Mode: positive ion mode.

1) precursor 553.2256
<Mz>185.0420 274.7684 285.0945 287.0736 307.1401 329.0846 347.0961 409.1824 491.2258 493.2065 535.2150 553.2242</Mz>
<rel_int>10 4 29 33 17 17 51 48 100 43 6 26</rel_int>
<ion>"C6H10NaO5+" "" "C11H18NaO7+" "C10H16NaO8+" "" "C12H18NaO9+" "C14H19O10+" "C19H30NaO8+" "C24H36NaO9+" "C25H33O10+" "C25H36NaO11+" "precursor"</ion>
ID: Likely formula C25H38O12 ([M+Na]+, ion C25H38NaO12+). Retention 2.0 min.
Chance of each structure for C25H38O12 [M+Na]+: CC1=CC(=O)CC(C)(C)C1(O)C=CC(C)OC1OC(COC(=O)CC(C)(O)CC(=O)O)C(O)C(O)C1O, p=0.36 | something else, p=0.64

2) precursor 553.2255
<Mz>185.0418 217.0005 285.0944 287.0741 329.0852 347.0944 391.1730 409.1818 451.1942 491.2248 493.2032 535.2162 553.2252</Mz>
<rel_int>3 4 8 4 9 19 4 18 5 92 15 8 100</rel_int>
<ion>"" "" "C11H18NaO7+" "C10H16NaO8+" "" "C12H20NaO10+" "" "C19H30NaO8+" "C21H32NaO9+" "C24H36NaO9+" "C23H34NaO10+" "C25H36NaO11+" "precursor"</ion>
ID: Likely formula C25H38O12 ([M+Na]+, ion C25H38NaO12+). Retention 2.0 min.
Chance of each structure for C25H38O12 [M+Na]+: CC1=CC(=O)CC(C)(C)C1(O)C=CC(C)OC1OC(COC(=O)CC(C)(O)CC(=O)O)C(O)C(O)C1O, p=0.36 | something else, p=0.64

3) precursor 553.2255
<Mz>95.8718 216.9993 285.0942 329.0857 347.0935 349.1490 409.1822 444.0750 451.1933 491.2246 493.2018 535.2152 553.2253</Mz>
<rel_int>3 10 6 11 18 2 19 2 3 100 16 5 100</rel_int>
<ion>"" "" "C11H18NaO7+" "C14H17O9+" "" "" "C19H30NaO8+" "" "" "C24H36NaO9+" "" "C25H36NaO11+" "precursor"</ion>
ID: Likely formula C25H38O12 ([M+Na]+, ion C25H38NaO12+). Retention 2.1 min.
Chance of each structure for C25H38O12 [M+Na]+: CC1=CC(=O)CC(C)(C)C1(O)C=CC(C)OC1OC(COC(=O)CC(C)(O)CC(=O)O)C(O)C(O)C1O, p=0.36 | something else, p=0.64

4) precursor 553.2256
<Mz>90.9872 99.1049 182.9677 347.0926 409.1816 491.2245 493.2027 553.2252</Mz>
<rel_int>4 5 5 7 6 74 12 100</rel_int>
<ion>"" "" "" "" "" "C24H36NaO9+" "C23H34NaO10+" "precursor"</ion>
ID: Likely formula C25H38O12 ([M+Na]+, ion C25H38NaO12+). Retention 2.1 min.
Chance of each structure for C25H38O12 [M+Na]+: CC1=CC(=O)CC(C)(C)C1(O)C=CC(C)OC1OC(COC(=O)CC(C)(O)CC(=O)O)C(O)C(O)C1O, p=0.36 | something else, p=0.64

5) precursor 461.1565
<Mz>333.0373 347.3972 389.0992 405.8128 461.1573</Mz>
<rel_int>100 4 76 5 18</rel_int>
<ion>"C17H10NaO6+" "" "C21H18NaO6+" "" "precursor"</ion>
ID: Composition C25H26NaO7+; not identified further. Retention 5.0 min.

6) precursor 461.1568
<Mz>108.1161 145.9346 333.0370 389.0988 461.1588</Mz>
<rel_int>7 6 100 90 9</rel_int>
<ion>"" "" "C17H10NaO6+" "C21H18NaO6+" "precursor"</ion>
ID: Composition C25H26NaO7+; not identified further. Retention 5.2 min.

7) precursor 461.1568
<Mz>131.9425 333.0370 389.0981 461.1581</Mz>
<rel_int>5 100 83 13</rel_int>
<ion>"" "C17H10NaO6+" "" "precursor"</ion>
ID: Composition C25H26NaO7+; not identified further. Retention 5.2 min.

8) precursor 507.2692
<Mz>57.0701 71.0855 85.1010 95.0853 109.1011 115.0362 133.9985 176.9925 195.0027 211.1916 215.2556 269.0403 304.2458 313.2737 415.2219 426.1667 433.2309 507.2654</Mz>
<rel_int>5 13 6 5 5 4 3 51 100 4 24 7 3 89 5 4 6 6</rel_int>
<ion>"C4H9+" "C5H11+" "C6H13+" "C7H11+" "C8H13+" "" "" "C3H7NaO5P+" "C3H9NaO6P+" "" "" "C6H15NaO8P+" "" "C19H37O3+" "C19H37NaO6P+" "" "" "precursor"</ion>
ID: Lipid LPG 16:0 (C22H45O9P, [M+Na]+); chains and positions are not fixed. Retention 6.5 min.

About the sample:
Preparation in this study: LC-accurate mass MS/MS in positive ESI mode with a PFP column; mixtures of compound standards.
Run details: material: mixture of reference compounds (metabolites and exposome chemicals); method: positive ESI, PFP column; run type: standard
Dataset: 2022 CASMI Contest - Raw Data
Tags: CASMI Metabolomics
